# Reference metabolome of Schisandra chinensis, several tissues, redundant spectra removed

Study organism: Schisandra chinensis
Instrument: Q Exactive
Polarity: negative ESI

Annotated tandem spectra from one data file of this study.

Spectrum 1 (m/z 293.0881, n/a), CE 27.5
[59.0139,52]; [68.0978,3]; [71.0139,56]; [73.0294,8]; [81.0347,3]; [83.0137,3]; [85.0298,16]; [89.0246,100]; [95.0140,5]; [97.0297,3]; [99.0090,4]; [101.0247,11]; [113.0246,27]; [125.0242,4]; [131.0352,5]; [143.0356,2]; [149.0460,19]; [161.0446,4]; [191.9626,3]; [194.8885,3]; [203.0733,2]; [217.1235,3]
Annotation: Likely formula C11H18O9 ([M-H]-, ion C11H17O9-). Likely class: Organooxygen compounds. Confidence 0.91.
Fragment ions: m/z 149.0460 C5H9O5- (C6H8O4 lost); m/z 131.0352 C5H7O4- (C6H10O5 lost); m/z 125.0242 C6H5O3- (C5H12O6 lost); m/z 113.0246 C5H5O3- (C6H12O6 lost); m/z 101.0247 C4H5O3- (C7H12O6 lost); m/z 99.0090 C4H3O3- (C7H14O6 lost); m/z 95.0140 C5H3O2- (C6H14O7 lost); m/z 89.0246 C3H5O3-; m/z 85.0298 C4H5O2-; m/z 73.0294 C3H5O2-; m/z 71.0139 C3H3O2-; m/z 59.0139 C2H3O2-

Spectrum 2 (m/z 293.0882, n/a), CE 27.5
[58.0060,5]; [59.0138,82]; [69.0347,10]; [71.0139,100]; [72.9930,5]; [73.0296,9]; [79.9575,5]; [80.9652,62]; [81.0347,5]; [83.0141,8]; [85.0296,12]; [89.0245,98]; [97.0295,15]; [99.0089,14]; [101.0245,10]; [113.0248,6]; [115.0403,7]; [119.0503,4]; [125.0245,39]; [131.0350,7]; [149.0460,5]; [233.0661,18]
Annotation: The ion is C11H17O9-. Confidence 0.94.
Fragment ions: m/z 149.0460 C5H9O5- (C6H8O4 lost); m/z 131.0350 C5H7O4- (C6H10O5 lost); m/z 125.0245 C6H5O3- (C5H12O6 lost); m/z 119.0503 C8H7O- (C3H10O8 lost); m/z 115.0403 C5H7O3- (C6H10O6 lost); m/z 113.0248 C5H5O3- (C6H12O6 lost); m/z 101.0245 C4H5O3- (C7H12O6 lost); m/z 99.0089 C4H3O3- (C7H14O6 lost); m/z 97.0295 C5H5O2- (C6H12O7 lost); m/z 89.0245 C3H5O3-; m/z 85.0296 C4H5O2-; m/z 83.0141 C4H3O2-; m/z 81.0347 C5H5O-; m/z 73.0296 C3H5O2-; m/z 72.9930 C2HO3-; m/z 71.0139 C3H3O2-; m/z 69.0347 C4H5O-; m/z 59.0138 C2H3O2-

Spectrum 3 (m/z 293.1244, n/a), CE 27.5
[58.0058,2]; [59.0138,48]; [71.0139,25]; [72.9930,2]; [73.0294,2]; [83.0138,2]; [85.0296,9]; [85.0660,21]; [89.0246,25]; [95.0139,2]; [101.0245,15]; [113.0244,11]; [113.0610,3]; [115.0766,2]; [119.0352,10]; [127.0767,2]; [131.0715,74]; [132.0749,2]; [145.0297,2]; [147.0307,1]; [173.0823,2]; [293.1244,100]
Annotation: Likely formula C12H22O8 ([M-H]-, ion C12H21O8-). Confidence 0.99.
Fragment ions: m/z 293.1244 C12H21O8- precursor; m/z 131.0715 C6H11O3- (C6H10O5 lost); m/z 119.0352 C4H7O4- (C8H14O4 lost); m/z 113.0610 C6H9O2- (C6H12O6 lost); m/z 113.0244 C5H5O3- (C7H16O5 lost); m/z 101.0245 C4H5O3- (C8H16O5 lost); m/z 89.0246 C3H5O3-; m/z 85.0660 C5H9O-; m/z 85.0296 C4H5O2-; m/z 71.0139 C3H3O2-; m/z 59.0138 C2H3O2-

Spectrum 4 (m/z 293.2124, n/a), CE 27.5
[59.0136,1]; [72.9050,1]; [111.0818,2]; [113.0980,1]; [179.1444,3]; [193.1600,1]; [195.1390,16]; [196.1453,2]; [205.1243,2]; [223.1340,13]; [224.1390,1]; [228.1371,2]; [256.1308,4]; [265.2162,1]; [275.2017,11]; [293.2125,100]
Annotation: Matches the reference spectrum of FA 18:3;O: C18H30O3, ion [M-H]-.
Fragment ions: m/z 293.2125 C18H29O3- precursor; m/z 275.2017 C18H27O2- (H2O lost); m/z 223.1340 C13H19O3- (C5H10 lost); m/z 195.1390 C12H19O2- (C6H10O lost); m/z 179.1444 C12H19O- (C6H10O2 lost); m/z 59.0136 C2H3O2-

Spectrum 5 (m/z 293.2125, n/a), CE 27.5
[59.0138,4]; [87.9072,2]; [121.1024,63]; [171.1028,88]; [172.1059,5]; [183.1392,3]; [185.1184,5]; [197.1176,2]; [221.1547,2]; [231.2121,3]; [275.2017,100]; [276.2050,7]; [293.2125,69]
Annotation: Lipid FA 18:3;O (C18H30O3, [M-H]-), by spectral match.
Fragment ions: m/z 293.2125 C18H29O3- precursor; m/z 275.2017 C18H27O2- (H2O lost); m/z 231.2121 C17H27- (CH2O3 lost); m/z 185.1184 C10H17O3- (C8H12 lost); m/z 171.1028 C9H15O3- (C9H14 lost); m/z 121.1024 C9H13- (C9H16O3 lost); m/z 59.0138 C2H3O2-

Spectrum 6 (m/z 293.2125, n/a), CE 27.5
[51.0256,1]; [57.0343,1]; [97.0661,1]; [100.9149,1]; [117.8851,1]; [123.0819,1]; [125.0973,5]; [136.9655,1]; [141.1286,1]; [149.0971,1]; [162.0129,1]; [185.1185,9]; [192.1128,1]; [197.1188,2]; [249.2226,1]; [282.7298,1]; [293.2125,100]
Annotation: [M-H]- of C18H30O3. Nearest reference: FA 18:3;O; the fit is partial.
Fragment ions: m/z 293.2125 C18H29O3- precursor; m/z 249.2226 C17H29O- (CO2 lost); m/z 197.1188 C11H17O3- (C7H12 lost); m/z 185.1185 C10H17O3- (C8H12 lost); m/z 149.0971 C10H13O- (C8H16O2 lost); m/z 141.1286 C9H17O- (C9H12O2 lost); m/z 125.0973 C8H13O- (C10H16O2 lost)

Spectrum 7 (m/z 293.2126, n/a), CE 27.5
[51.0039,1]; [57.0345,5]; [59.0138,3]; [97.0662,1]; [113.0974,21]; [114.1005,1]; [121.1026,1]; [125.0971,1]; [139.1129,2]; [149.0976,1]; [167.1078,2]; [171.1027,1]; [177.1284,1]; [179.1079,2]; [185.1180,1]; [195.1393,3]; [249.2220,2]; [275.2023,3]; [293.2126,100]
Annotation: [M-H]- of C18H30O3. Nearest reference: FA 18:3;O; the fit is partial.
Fragment ions: m/z 293.2126 C18H29O3- precursor; m/z 275.2023 C18H27O2- (H2O lost); m/z 249.2220 C17H29O- (CO2 lost); m/z 195.1393 C12H19O2- (C6H10O lost); m/z 179.1079 C11H15O2- (C7H14O lost); m/z 177.1284 C12H17O- (C6H12O2 lost); m/z 167.1078 C10H15O2- (C8H14O lost); m/z 139.1129 C9H15O- (C9H14O2 lost); m/z 113.0974 C7H13O- (C11H16O2 lost); m/z 59.0138 C2H3O2-; m/z 57.0345 C3H5O-

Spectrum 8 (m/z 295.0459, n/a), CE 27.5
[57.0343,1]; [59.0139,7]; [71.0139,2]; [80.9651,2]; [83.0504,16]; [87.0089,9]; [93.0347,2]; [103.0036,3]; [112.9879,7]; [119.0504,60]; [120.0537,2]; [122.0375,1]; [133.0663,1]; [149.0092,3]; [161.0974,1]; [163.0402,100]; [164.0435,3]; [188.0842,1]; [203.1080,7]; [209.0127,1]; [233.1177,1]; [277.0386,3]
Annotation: Likely formula C13H12O8 ([M-H]-, ion C13H11O8-). Confidence 0.98.
Ranked candidates for C13H12O8 [M-H]-: 0.46 Coutaric acid, O=C(C=Cc1ccc(O)cc1)OC(C(=O)O)C(O)C(=O)O; 0.05 O=C(C=Cc1ccc(O)cc1)OC(=O)C(O)C(O)C(=O)O; 0.49 not listed
Fragment ions: m/z 163.0402 C9H7O3- (C4H4O5 lost); m/z 119.0504 C8H7O- (C5H4O7 lost); m/z 112.9879 C4HO4- (C9H10O4 lost); m/z 87.0089 C3H3O3-; m/z 83.0504 C5H7O-; m/z 59.0139 C2H3O2-

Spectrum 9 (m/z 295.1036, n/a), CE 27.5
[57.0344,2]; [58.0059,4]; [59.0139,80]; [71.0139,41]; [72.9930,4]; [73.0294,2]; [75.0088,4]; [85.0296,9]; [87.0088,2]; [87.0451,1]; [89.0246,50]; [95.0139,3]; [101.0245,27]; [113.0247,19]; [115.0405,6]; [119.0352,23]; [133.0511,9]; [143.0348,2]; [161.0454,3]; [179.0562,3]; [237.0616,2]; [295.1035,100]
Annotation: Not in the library, but it fragments like Trehalose (OCC1OC(OC2OC(CO)C(O)C(O)C2O)C(O)C(O)C1O) offset by -46.0055 = -CH2O2. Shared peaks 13, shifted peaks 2. Likely C11H20O9, observed as [M-H]-.
Fragment ions: m/z 295.1035 C11H19O9- precursor; m/z 179.0562 C6H11O6- (C5H8O3 lost); m/z 161.0454 C6H9O5- (C5H10O4 lost); m/z 143.0348 C6H7O4- (C5H12O5 lost); m/z 133.0511 C5H9O4- (C6H10O5 lost); m/z 119.0352 C4H7O4- (C7H12O5 lost); m/z 115.0405 C5H7O3- (C6H12O6 lost); m/z 113.0247 C5H5O3- (C6H14O6 lost); m/z 101.0245 C4H5O3- (C7H14O6 lost); m/z 95.0139 C5H3O2-; m/z 89.0246 C3H5O3-; m/z 87.0088 C3H3O3-; m/z 85.0296 C4H5O2-; m/z 73.0294 C3H5O2-; m/z 72.9930 C2HO3-; m/z 71.0139 C3H3O2-; m/z 59.0139 C2H3O2-; m/z 57.0344 C3H5O-

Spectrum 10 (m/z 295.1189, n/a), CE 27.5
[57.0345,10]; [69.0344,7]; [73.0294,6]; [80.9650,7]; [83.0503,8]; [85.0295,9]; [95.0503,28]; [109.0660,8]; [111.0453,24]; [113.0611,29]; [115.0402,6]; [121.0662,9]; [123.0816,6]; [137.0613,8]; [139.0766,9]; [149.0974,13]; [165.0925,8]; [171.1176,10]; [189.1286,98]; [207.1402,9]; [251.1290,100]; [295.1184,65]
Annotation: Likely formula C15H20O6 ([M-H]-, ion C15H19O6-). Confidence 1.00.
Ranked candidates for C15H20O6 [M-H]-: 0.10 CC(C=CC1(O)C2(C)CC(O)CC1(C)C(=O)O2)=CC(=O)O; 0.90 not listed
Fragment ions: m/z 295.1184 C15H19O6- precursor; m/z 251.1290 C14H19O4- (CO2 lost); m/z 207.1402 C13H19O2- (C2O4 lost); m/z 189.1286 C13H17O- (C2H2O5 lost); m/z 171.1176 C13H15- (C2H4O6 lost); m/z 165.0925 C10H13O2- (C5H6O4 lost); m/z 149.0974 C10H13O- (C5H6O5 lost); m/z 139.0766 C8H11O2- (C7H8O4 lost); m/z 137.0613 C8H9O2- (C7H10O4 lost); m/z 123.0816 C8H11O- (C7H8O5 lost); m/z 121.0662 C8H9O- (C7H10O5 lost); m/z 115.0402 C5H7O3- (C10H12O3 lost); m/z 113.0611 C6H9O2- (C9H10O4 lost); m/z 111.0453 C6H7O2- (C9H12O4 lost); m/z 109.0660 C7H9O- (C8H10O5 lost); m/z 95.0503 C6H7O-; m/z 85.0295 C4H5O2-; m/z 83.0503 C5H7O-; m/z 73.0294 C3H5O2-; m/z 69.0344 C4H5O-; m/z 57.0345 C3H5O-

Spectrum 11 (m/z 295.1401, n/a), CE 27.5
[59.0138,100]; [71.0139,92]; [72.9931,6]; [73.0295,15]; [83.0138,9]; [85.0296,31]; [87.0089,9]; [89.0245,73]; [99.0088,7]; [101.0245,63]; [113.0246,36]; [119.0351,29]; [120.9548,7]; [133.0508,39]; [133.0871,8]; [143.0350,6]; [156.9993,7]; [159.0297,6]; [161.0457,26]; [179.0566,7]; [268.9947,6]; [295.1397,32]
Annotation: The ion is C12H23O8-. Confidence 1.00.
Fragment ions: m/z 295.1397 C12H23O8- precursor; m/z 179.0566 C6H11O6- (C6H12O2 lost); m/z 161.0457 C6H9O5- (C6H14O3 lost); m/z 159.0297 C6H7O5- (C6H16O3 lost); m/z 156.9993 C2H5O8- (C10H18 lost); m/z 143.0350 C6H7O4- (C6H16O4 lost); m/z 133.0871 C6H13O3- (C6H10O5 lost); m/z 133.0508 C5H9O4- (C7H14O4 lost); m/z 119.0351 C4H7O4- (C8H16O4 lost); m/z 113.0246 C5H5O3- (C7H18O5 lost); m/z 101.0245 C4H5O3- (C8H18O5 lost); m/z 99.0088 C4H3O3- (C8H20O5 lost); m/z 89.0245 C3H5O3-; m/z 87.0089 C3H3O3-; m/z 85.0296 C4H5O2-; m/z 83.0138 C4H3O2-; m/z 73.0295 C3H5O2-; m/z 72.9931 C2HO3-; m/z 71.0139 C3H3O2-; m/z 59.0138 C2H3O2-

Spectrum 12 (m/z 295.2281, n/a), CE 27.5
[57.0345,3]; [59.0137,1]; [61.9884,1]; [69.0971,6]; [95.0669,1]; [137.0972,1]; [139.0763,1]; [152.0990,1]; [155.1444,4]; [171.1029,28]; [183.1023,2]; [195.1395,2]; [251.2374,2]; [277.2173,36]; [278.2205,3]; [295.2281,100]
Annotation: [M-H]- of FA 18:2;O, C18H32O3; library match, given at the level the spectrum supports.
Fragment ions: m/z 295.2281 C18H31O3- precursor; m/z 277.2173 C18H29O2- (H2O lost); m/z 171.1029 C9H15O3- (C9H16 lost); m/z 59.0137 C2H3O2-

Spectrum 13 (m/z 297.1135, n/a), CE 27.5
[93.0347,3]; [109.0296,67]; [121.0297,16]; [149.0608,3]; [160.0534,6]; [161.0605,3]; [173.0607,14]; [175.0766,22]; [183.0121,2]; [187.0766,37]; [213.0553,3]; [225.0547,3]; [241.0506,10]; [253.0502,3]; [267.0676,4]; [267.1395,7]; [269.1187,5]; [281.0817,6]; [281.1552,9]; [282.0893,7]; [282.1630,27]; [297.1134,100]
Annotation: Likely formula C18H18O4 ([M-H]-, ion C18H17O4-). Confidence 0.99.
Fragment ions: m/z 297.1134 C18H17O4- precursor; m/z 282.0893 C17H14O4-•; m/z 281.0817 C17H13O4- (CH4 lost); m/z 269.1187 C17H17O3- (CO lost); m/z 267.0676 C16H11O4- (C2H6 lost); m/z 241.0506 C14H9O4- (C4H8 lost); m/z 213.0553 C13H9O3- (C5H8O lost); m/z 187.0766 C12H11O2- (C6H6O2 lost); m/z 175.0766 C11H11O2- (C7H6O2 lost); m/z 173.0607 C11H9O2- (C7H8O2 lost); m/z 161.0605 C10H9O2- (C8H8O2 lost); m/z 149.0608 C9H9O2- (C9H8O2 lost); m/z 121.0297 C7H5O2- (C11H12O2 lost); m/z 109.0296 C6H5O2- (C12H12O2 lost); m/z 93.0347 C6H5O-

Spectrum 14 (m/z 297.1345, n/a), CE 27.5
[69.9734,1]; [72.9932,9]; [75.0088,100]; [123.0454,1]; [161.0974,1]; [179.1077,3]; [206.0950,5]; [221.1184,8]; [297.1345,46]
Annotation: Likely formula C15H22O6 ([M-H]-, ion C15H21O6-). Confidence 0.99.
Fragment ions: m/z 297.1345 C15H21O6- precursor; m/z 221.1184 C13H17O3- (C2H4O3 lost); m/z 75.0088 C2H3O3-; m/z 72.9932 C2HO3-

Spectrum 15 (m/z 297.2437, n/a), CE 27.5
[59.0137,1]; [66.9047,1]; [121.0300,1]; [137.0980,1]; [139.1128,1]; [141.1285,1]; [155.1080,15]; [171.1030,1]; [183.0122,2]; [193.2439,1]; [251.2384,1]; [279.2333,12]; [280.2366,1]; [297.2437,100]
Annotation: The ion is C18H33O3-. Confidence 1.00.
Fragment ions: m/z 297.2437 C18H33O3- precursor; m/z 279.2333 C18H31O2- (H2O lost); m/z 251.2384 C17H31O- (CH2O2 lost); m/z 171.1030 C9H15O3- (C9H18 lost); m/z 155.1080 C9H15O2- (C9H18O lost); m/z 141.1285 C9H17O- (C9H16O2 lost); m/z 59.0137 C2H3O2-

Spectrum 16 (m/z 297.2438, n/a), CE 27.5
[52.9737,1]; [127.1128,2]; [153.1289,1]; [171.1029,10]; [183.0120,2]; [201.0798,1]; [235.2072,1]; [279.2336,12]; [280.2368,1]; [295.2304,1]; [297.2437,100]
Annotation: The ion is C18H33O3-. Likely class: Fatty Acyls. Confidence 1.00.
Fragment ions: m/z 297.2437 C18H33O3- precursor; m/z 279.2336 C18H31O2- (H2O lost); m/z 235.2072 C16H27O- (C2H6O2 lost); m/z 171.1029 C9H15O3- (C9H18 lost); m/z 153.1289 C10H17O- (C8H16O2 lost); m/z 127.1128 C8H15O- (C10H18O2 lost)

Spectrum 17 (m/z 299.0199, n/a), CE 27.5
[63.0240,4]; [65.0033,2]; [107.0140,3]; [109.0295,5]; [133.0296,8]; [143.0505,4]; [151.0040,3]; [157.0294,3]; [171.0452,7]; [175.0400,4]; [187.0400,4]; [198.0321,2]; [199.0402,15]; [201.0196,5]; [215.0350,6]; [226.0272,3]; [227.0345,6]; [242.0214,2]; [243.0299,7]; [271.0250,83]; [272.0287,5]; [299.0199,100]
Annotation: Likely formula C15H8O7 ([M-H]-, ion C15H7O7-). Confidence 0.99.
Ranked candidates for C15H8O7 [M-H]-: 0.12 O=c1c2c(O)cc(O)cc2oc2oc3cc(O)c(O)cc3c12 (in silico); 0.05 Demethylwedelolactone, O=c1oc2cc(O)cc(O)c2c2oc3cc(O)c(O)cc3c12; 0.04 Isodemethylwedelolactone, O=c1oc2c(O)cc(O)cc2c2oc3cc(O)c(O)cc3c12; 0.79 not listed
Fragment ions: m/z 299.0199 C15H7O7- precursor; m/z 243.0299 C13H7O5- (C2O2 lost); m/z 227.0345 C13H7O4- (C2O3 lost); m/z 215.0350 C12H7O4- (C3O3 lost); m/z 199.0402 C12H7O3- (C3O4 lost)

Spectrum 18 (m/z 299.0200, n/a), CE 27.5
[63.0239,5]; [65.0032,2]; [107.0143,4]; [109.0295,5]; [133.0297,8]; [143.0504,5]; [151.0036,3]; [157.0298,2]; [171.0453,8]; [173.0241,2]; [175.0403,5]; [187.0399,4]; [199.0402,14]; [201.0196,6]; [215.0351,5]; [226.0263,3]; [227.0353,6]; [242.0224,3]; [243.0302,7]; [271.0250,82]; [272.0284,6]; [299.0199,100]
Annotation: Likely formula C15H8O7 ([M-H]-, ion C15H7O7-). Likely class: Isoflavonoids. Confidence 0.99.
Ranked candidates for C15H8O7 [M-H]-: 0.12 O=c1c2c(O)cc(O)cc2oc2oc3cc(O)c(O)cc3c12 (in silico); 0.05 Demethylwedelolactone, O=c1oc2cc(O)cc(O)c2c2oc3cc(O)c(O)cc3c12; 0.04 Isodemethylwedelolactone, O=c1oc2c(O)cc(O)cc2c2oc3cc(O)c(O)cc3c12; 0.79 not listed
Fragment ions: m/z 299.0199 C15H7O7- precursor; m/z 243.0302 C13H7O5- (C2O2 lost); m/z 227.0353 C13H7O4- (C2O3 lost); m/z 215.0351 C12H7O4- (C3O3 lost); m/z 199.0402 C12H7O3- (C3O4 lost)

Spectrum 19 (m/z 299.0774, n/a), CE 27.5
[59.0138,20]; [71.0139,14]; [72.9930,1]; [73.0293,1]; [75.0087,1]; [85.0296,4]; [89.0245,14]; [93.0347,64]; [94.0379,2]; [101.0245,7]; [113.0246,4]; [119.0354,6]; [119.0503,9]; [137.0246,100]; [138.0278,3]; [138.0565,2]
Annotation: Likely formula C13H16O8 ([M-H]-, ion C13H15O8-). Confidence 0.96.
Ranked candidates for C13H16O8 [M-H]-: 0.15 Benzoic acid + 1O, O-Hex, O=C(O)c1ccc(OC2OC(CO)C(O)C(O)C2O)cc1; 0.85 not listed
Fragment ions: m/z 137.0246 C7H5O3- (C6H10O5 lost); m/z 119.0503 C8H7O- (C5H8O7 lost); m/z 119.0354 C4H7O4- (C9H8O4 lost); m/z 113.0246 C5H5O3- (C8H10O5 lost); m/z 101.0245 C4H5O3- (C9H10O5 lost); m/z 93.0347 C6H5O-; m/z 89.0245 C3H5O3-; m/z 71.0139 C3H3O2-; m/z 59.0138 C2H3O2-

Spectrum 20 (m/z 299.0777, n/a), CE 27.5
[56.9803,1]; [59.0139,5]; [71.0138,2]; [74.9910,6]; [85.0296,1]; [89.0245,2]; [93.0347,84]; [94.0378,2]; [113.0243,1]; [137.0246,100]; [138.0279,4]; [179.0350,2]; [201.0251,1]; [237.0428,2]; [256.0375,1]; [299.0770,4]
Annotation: Likely formula C13H16O8 ([M-H]-, ion C13H15O8-). Confidence 0.99.
Ranked candidates for C13H16O8 [M-H]-: 0.15 Benzoic acid + 1O, O-Hex, O=C(O)c1ccc(OC2OC(CO)C(O)C(O)C2O)cc1; 0.85 not listed
Fragment ions: m/z 299.0770 C13H15O8- precursor; m/z 137.0246 C7H5O3- (C6H10O5 lost); m/z 93.0347 C6H5O-; m/z 59.0139 C2H3O2-
